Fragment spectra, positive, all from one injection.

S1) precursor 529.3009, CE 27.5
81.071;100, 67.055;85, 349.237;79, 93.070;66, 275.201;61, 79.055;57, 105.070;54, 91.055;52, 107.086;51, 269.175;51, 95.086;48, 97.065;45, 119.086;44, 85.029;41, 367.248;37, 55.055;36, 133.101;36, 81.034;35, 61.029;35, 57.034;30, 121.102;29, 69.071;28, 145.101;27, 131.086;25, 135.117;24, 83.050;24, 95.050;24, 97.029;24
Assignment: Ion formula C27H45O10+; adduct and structure open.
Structure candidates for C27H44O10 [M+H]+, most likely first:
  CCC=CCC1C(=O)C=CC1CCCCCCCC(=O)OCC(O)COC1OC(CO)C(O)C(O)C1O (0.11)
  something else (0.89)
Annotated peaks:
  275.201 = C18H27O2+
  269.175 = C15H25O4+
  145.101 = C11H13+
  135.117 = C10H15+
  133.101 = C10H13+
  131.086 = C10H11+
  121.102 = C9H13+
  119.086 = C9H11+
  107.086 = C8H11+
  105.070 = C8H9+
  97.065 = C6H9O+
  97.029 = C5H5O2+
  95.086 = C7H11+
  95.050 = C6H7O+
  93.070 = C7H9+
  91.055 = C7H7+
  85.029 = C4H5O2+
  83.050 = C5H7O+
  81.071 = C6H9+
  81.034 = C5H5O+
  79.055 = C6H7+
  69.071 = C5H9+
  67.055 = C5H7+
  61.029 = C2H5O2+
  57.034 = C3H5O+
  55.055 = C4H7+

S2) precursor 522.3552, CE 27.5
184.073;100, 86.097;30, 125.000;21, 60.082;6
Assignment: [M+H]+ of LPC 18:1, C26H52NO7P (rule-based lipid annotation).
Annotated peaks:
  184.073 = C5H15NO4P+
  125.000 = C2H6O4P+
  86.097 = C5H12N+
  60.082 = C3H10N+

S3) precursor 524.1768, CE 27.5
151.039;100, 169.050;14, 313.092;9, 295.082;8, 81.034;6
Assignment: Level 3: related to the [M+NH4]+ ion of 5,8-dihydroxy-4-oxo-1,2,3,4-tetrahydro-1-naphthalenyl 6-o-(3,4,5-trihydroxybenzoyl)-beta-d-glucopyranoside, O=C(OCC1OC(OC2CCC(=O)c3c(O)ccc(O)c32)C(O)C(O)C1O)c1cc(O)c(O)c(O)c1, with +CH2 -O (-1.9793 Da). That gives C24H26O12 ([M+NH4]+). The formula is firmer than the structure.
Annotated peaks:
  313.092 = C14H17O8+
  295.082 = C14H15O7+
  169.050 = C8H9O4+
  151.039 = C8H7O3+
  81.034 = C5H5O+

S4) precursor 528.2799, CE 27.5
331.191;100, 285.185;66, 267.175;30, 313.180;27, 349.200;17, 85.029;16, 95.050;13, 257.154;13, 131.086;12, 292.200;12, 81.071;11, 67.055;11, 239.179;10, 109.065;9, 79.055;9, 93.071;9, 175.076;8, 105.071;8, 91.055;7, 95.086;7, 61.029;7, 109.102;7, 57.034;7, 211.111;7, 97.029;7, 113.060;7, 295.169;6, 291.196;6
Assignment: Likely formula C26H38O10 ([M+NH4]+, ion C26H42NO10+).
Annotated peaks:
  331.191 = C20H27O4+ (loss of C6H15NO6)
  291.196 = C18H27O3+
  285.185 = C19H25O2+
  267.175 = C19H23O+
  175.076 = C11H11O2+
  131.086 = C10H11+
  113.060 = C6H9O2+
  109.102 = C8H13+
  109.065 = C7H9O+
  105.071 = C8H9+
  97.029 = C5H5O2+
  95.086 = C7H11+
  95.050 = C6H7O+
  93.071 = C7H9+
  91.055 = C7H7+
  85.029 = C4H5O2+
  81.071 = C6H9+
  79.055 = C6H7+
  67.055 = C5H7+
  61.029 = C2H5O2+
  57.034 = C3H5O+

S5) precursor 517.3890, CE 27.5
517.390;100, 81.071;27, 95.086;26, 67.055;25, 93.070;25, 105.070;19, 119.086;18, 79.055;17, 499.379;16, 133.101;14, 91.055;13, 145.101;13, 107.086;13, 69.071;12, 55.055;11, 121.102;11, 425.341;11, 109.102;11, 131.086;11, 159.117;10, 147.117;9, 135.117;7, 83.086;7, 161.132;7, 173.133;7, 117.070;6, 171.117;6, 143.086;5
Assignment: Ion formula C32H53O5+; adduct and structure open.
Annotated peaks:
  517.390 = C32H53O5+ precursor
  499.379 = C32H51O4+ (loss of H2O)
  173.133 = C13H17+
  171.117 = C13H15+
  161.132 = C12H17+
  159.117 = C12H15+
  147.117 = C11H15+
  145.101 = C11H13+
  143.086 = C11H11+
  135.117 = C10H15+
  133.101 = C10H13+
  131.086 = C10H11+
  121.102 = C9H13+
  119.086 = C9H11+
  117.070 = C9H9+
  109.102 = C8H13+
  107.086 = C8H11+
  105.070 = C8H9+
  95.086 = C7H11+
  93.070 = C7H9+
  91.055 = C7H7+
  83.086 = C6H11+
  81.071 = C6H9+
  79.055 = C6H7+
  69.071 = C5H9+
  67.055 = C5H7+
  55.055 = C4H7+

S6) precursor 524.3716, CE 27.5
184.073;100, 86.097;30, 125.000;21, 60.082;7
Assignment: Level 3: LPC 18:0 | C26H54NO7P | [M+H]+.
Annotated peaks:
  184.073 = C5H15NO4P+
  125.000 = C2H6O4P+
  86.097 = C5H12N+
  60.082 = C3H10N+

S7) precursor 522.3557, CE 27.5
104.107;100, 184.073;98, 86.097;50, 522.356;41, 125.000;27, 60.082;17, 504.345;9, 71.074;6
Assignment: LPC 18:1, C26H52NO7P, [M+H]+; lysophosphatidylcholine by its class-specific fragments. The chain is known only by its carbons and double bonds.
Annotated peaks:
  522.356 = C26H53NO7P+ precursor
  184.073 = C5H15NO4P+
  125.000 = C2H6O4P+
  104.107 = C5H14NO+
  86.097 = C5H12N+
  60.082 = C3H10N+

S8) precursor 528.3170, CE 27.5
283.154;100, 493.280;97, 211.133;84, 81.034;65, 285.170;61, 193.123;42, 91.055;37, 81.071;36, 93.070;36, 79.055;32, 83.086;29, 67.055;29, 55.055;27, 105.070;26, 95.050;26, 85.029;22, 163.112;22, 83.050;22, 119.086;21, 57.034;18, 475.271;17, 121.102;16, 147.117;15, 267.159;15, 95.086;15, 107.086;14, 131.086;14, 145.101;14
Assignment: Likely formula C27H42O9 ([M+NH4]+, ion C27H46NO9+).
Annotated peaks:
  493.280 = C27H41O8+ (loss of H2O + NH3)
  475.271 = C27H39O7+ (loss of 2 H2O + NH3)
  285.170 = C15H25O5+
  283.154 = C15H23O5+
  267.159 = C15H23O4+
  211.133 = C12H19O3+
  193.123 = C12H17O2+
  163.112 = C11H15O+
  147.117 = C11H15+
  145.101 = C11H13+
  131.086 = C10H11+
  121.102 = C9H13+
  119.086 = C9H11+
  107.086 = C8H11+
  105.070 = C8H9+
  95.086 = C7H11+
  95.050 = C6H7O+
  93.070 = C7H9+
  91.055 = C7H7+
  85.029 = C4H5O2+
  83.086 = C6H11+
  83.050 = C5H7O+
  81.071 = C6H9+
  81.034 = C5H5O+
  79.055 = C6H7+
  67.055 = C5H7+
  57.034 = C3H5O+
  55.055 = C4H7+

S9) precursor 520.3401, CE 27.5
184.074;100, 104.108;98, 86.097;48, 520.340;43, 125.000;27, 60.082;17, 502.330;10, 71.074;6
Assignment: Level 3: LPC 18:2 | C26H50NO7P | [M+H]+.
Annotated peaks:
  520.340 = C26H51NO7P+ precursor
  502.330 = C26H49NO6P+ (loss of H2O)
  184.074 = C5H15NO4P+
  125.000 = C2H6O4P+
  104.108 = C5H14NO+
  86.097 = C5H12N+
  60.082 = C3H10N+

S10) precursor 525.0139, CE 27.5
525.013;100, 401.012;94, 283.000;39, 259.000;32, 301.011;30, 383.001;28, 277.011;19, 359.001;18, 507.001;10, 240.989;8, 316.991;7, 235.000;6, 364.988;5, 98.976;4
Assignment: Unknown.

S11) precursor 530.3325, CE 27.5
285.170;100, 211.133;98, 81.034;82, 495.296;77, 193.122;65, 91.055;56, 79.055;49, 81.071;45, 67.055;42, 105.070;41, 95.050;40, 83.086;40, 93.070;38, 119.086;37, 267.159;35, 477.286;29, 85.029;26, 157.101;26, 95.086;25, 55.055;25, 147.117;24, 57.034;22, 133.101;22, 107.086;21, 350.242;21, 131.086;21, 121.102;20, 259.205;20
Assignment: Likely formula C27H44O9 ([M+NH4]+, ion C27H48NO9+).
Annotated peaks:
  495.296 = C27H43O8+ (loss of H2O + NH3)
  477.286 = C27H41O7+ (loss of 2 H2O + NH3)
  285.170 = C15H25O5+
  267.159 = C15H23O4+
  211.133 = C12H19O3+
  193.122 = C12H17O2+
  157.101 = C12H13+
  147.117 = C11H15+
  133.101 = C10H13+
  131.086 = C10H11+
  121.102 = C9H13+
  119.086 = C9H11+
  107.086 = C8H11+
  105.070 = C8H9+
  95.086 = C7H11+
  95.050 = C6H7O+
  93.070 = C7H9+
  91.055 = C7H7+
  85.029 = C4H5O2+
  83.086 = C6H11+
  81.071 = C6H9+
  81.034 = C5H5O+
  79.055 = C6H7+
  67.055 = C5H7+
  57.034 = C3H5O+
  55.055 = C4H7+

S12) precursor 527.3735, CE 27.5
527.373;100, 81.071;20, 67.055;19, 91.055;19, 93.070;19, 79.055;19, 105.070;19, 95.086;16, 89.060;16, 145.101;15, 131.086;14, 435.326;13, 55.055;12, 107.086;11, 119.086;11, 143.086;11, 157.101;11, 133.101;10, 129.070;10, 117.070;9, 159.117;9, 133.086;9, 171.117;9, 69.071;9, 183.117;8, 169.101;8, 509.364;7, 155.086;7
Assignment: Ion formula C33H51O5+; adduct and structure open.
Annotated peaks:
  527.373 = C33H51O5+ precursor
  509.364 = C33H49O4+ (loss of H2O)
  435.326 = C30H43O2+ (loss of C3H8O3)
  183.117 = C14H15+
  171.117 = C13H15+
  169.101 = C13H13+
  159.117 = C12H15+
  157.101 = C12H13+
  155.086 = C12H11+
  145.101 = C11H13+
  143.086 = C11H11+
  133.101 = C10H13+
  131.086 = C10H11+
  129.070 = C10H9+
  119.086 = C9H11+
  117.070 = C9H9+
  107.086 = C8H11+
  105.070 = C8H9+
  95.086 = C7H11+
  93.070 = C7H9+
  91.055 = C7H7+
  81.071 = C6H9+
  79.055 = C6H7+
  69.071 = C5H9+
  67.055 = C5H7+
  55.055 = C4H7+

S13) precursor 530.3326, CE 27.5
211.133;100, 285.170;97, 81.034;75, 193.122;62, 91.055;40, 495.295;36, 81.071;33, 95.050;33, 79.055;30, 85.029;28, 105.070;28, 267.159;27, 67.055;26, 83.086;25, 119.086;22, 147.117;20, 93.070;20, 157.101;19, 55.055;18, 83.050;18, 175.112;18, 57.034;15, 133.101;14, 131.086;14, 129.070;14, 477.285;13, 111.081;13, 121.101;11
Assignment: Likely formula C27H44O9 ([M+NH4]+, ion C27H48NO9+).
Annotated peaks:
  477.285 = C27H41O7+ (loss of 2 H2O + NH3)
  285.170 = C15H25O5+
  267.159 = C15H23O4+
  211.133 = C12H19O3+
  193.122 = C12H17O2+
  175.112 = C12H15O+
  157.101 = C12H13+
  147.117 = C11H15+
  133.101 = C10H13+
  131.086 = C10H11+
  129.070 = C10H9+
  121.101 = C9H13+
  119.086 = C9H11+
  111.081 = C7H11O+
  105.070 = C8H9+
  95.050 = C6H7O+
  93.070 = C7H9+
  91.055 = C7H7+
  85.029 = C4H5O2+
  83.086 = C6H11+
  83.050 = C5H7O+
  81.071 = C6H9+
  81.034 = C5H5O+
  79.055 = C6H7+
  67.055 = C5H7+
  57.034 = C3H5O+
  55.055 = C4H7+

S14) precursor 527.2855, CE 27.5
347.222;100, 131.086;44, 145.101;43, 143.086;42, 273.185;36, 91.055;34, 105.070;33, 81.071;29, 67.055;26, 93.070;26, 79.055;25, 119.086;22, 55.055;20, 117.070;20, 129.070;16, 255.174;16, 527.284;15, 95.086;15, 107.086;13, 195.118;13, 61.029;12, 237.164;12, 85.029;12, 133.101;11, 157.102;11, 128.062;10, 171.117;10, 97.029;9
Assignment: Ion formula C27H43O10+; adduct and structure open.
Annotated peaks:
  527.284 = C27H43O10+ precursor
  347.222 = C21H31O4+ (loss of C6H12O6)
  273.185 = C18H25O2+
  255.174 = C18H23O+
  237.164 = C18H21+
  195.118 = C15H15+
  171.117 = C13H15+
  157.102 = C12H13+
  145.101 = C11H13+
  143.086 = C11H11+
  133.101 = C10H13+
  131.086 = C10H11+
  129.070 = C10H9+
  128.062 = C10H8+•
  119.086 = C9H11+
  117.070 = C9H9+
  107.086 = C8H11+
  105.070 = C8H9+
  97.029 = C5H5O2+
  95.086 = C7H11+
  93.070 = C7H9+
  91.055 = C7H7+
  85.029 = C4H5O2+
  81.071 = C6H9+
  79.055 = C6H7+
  67.055 = C5H7+
  61.029 = C2H5O2+
  55.055 = C4H7+

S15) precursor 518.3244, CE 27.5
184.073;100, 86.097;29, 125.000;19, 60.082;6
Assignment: Lipid: LPC 18:3 (C26H48NO7P, [M+H]+).
Annotated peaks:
  184.073 = C5H15NO4P+
  125.000 = C2H6O4P+
  86.097 = C5H12N+
  60.082 = C3H10N+

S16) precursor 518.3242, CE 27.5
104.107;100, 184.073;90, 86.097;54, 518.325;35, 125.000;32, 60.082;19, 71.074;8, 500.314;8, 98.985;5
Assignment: [M+H]+ of LPC 18:3, C26H48NO7P (rule-based lipid annotation). The chain is known only by its carbons and double bonds.
Annotated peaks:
  518.325 = C26H49NO7P+ precursor
  184.073 = C5H15NO4P+
  125.000 = C2H6O4P+
  104.107 = C5H14NO+
  98.985 = H4O4P+
  86.097 = C5H12N+
  60.082 = C3H10N+

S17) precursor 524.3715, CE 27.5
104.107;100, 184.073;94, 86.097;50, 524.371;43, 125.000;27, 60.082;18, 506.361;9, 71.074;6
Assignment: Fragments are those of a lysophosphatidylcholine. Mass fits LPC 18:0, C26H54NO7P, as [M+H]+. Branching and the place of the chain on the backbone are not determined.
Annotated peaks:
  524.371 = C26H55NO7P+ precursor
  184.073 = C5H15NO4P+
  125.000 = C2H6O4P+
  104.107 = C5H14NO+
  86.097 = C5H12N+
  60.082 = C3H10N+

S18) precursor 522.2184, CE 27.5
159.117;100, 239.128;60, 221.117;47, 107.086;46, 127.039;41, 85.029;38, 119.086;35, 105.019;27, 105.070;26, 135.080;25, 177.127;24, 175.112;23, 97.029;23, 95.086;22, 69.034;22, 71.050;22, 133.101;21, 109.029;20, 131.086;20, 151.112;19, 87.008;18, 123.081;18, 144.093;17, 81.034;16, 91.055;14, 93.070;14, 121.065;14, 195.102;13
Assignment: Likely formula C22H32O13 ([M+NH4]+, ion C22H36NO13+).
Annotated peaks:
  239.128 = C13H19O4+
  221.117 = C13H17O3+
  195.102 = C11H15O3+
  177.127 = C12H17O+
  175.112 = C12H15O+
  159.117 = C12H15+
  151.112 = C10H15O+
  144.093 = C11H12+•
  135.080 = C9H11O+
  133.101 = C10H13+
  131.086 = C10H11+
  127.039 = C6H7O3+
  123.081 = C8H11O+
  121.065 = C8H9O+
  119.086 = C9H11+
  109.029 = C6H5O2+
  107.086 = C8H11+
  105.070 = C8H9+
  105.019 = C3H5O4+
  97.029 = C5H5O2+
  95.086 = C7H11+
  93.070 = C7H9+
  91.055 = C7H7+
  87.008 = C3H3O3+
  85.029 = C4H5O2+
  81.034 = C5H5O+
  71.050 = C4H7O+
  69.034 = C4H5O+

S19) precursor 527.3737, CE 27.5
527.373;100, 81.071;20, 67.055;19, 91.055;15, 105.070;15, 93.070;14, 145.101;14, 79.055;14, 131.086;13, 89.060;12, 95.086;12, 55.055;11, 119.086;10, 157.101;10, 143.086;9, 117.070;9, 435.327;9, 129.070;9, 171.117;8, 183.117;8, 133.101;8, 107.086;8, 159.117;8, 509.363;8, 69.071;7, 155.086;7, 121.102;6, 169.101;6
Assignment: Ion formula C33H51O5+; adduct and structure open.
Annotated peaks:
  527.373 = C33H51O5+ precursor
  435.327 = C30H43O2+ (loss of C3H8O3)
  183.117 = C14H15+
  171.117 = C13H15+
  169.101 = C13H13+
  159.117 = C12H15+
  157.101 = C12H13+
  155.086 = C12H11+
  145.101 = C11H13+
  143.086 = C11H11+
  133.101 = C10H13+
  131.086 = C10H11+
  129.070 = C10H9+
  121.102 = C9H13+
  119.086 = C9H11+
  117.070 = C9H9+
  107.086 = C8H11+
  105.070 = C8H9+
  95.086 = C7H11+
  93.070 = C7H9+
  91.055 = C7H7+
  81.071 = C6H9+
  79.055 = C6H7+
  69.071 = C5H9+
  67.055 = C5H7+
  55.055 = C4H7+

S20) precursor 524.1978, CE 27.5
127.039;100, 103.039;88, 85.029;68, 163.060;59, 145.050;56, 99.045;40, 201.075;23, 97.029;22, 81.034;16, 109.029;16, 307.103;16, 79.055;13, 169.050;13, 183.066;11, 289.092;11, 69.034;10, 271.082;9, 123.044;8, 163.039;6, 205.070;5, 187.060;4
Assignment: Likely formula C21H30O14 ([M+NH4]+, ion C21H34NO14+).
Annotated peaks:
  307.103 = C12H19O9+
  289.092 = C12H17O8+
  271.082 = C12H15O7+
  187.060 = C8H11O5+
  183.066 = C9H11O4+
  169.050 = C8H9O4+
  163.060 = C6H11O5+
  163.039 = C9H7O3+
  145.050 = C6H9O4+
  127.039 = C6H7O3+
  123.044 = C7H7O2+
  109.029 = C6H5O2+
  103.039 = C4H7O3+
  99.045 = C5H7O2+
  97.029 = C5H5O2+
  85.029 = C4H5O2+
  81.034 = C5H5O+
  79.055 = C6H7+
  69.034 = C4H5O+

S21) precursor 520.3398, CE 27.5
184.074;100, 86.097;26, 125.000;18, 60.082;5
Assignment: [M+H]+ of LPC 18:2, C26H50NO7P (rule-based lipid annotation).
Annotated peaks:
  184.074 = C5H15NO4P+
  125.000 = C2H6O4P+
  86.097 = C5H12N+
  60.082 = C3H10N+

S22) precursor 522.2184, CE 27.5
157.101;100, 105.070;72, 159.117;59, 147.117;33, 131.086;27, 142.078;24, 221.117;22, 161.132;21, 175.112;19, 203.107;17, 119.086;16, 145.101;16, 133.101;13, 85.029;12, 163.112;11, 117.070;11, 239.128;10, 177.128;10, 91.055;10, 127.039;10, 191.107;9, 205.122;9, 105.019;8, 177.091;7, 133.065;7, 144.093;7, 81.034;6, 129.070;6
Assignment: Likely formula C22H32O13 ([M+NH4]+, ion C22H36NO13+).
Annotated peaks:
  239.128 = C13H19O4+
  221.117 = C13H17O3+
  205.122 = C13H17O2+
  203.107 = C13H15O2+
  191.107 = C12H15O2+
  177.128 = C12H17O+
  177.091 = C11H13O2+
  175.112 = C12H15O+
  163.112 = C11H15O+
  161.132 = C12H17+
  159.117 = C12H15+
  157.101 = C12H13+
  147.117 = C11H15+
  145.101 = C11H13+
  142.078 = C11H10+•
  133.101 = C10H13+
  133.065 = C9H9O+
  131.086 = C10H11+
  129.070 = C10H9+
  127.039 = C6H7O3+
  119.086 = C9H11+
  117.070 = C9H9+
  105.070 = C8H9+
  105.019 = C3H5O4+
  91.055 = C7H7+
  85.029 = C4H5O2+
  81.034 = C5H5O+

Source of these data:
Species named by the depositors: Canna indica
Acquired on: Q Exactive
Project: Reference metabolome of Canna indica, several tissues, redundant spectra removed
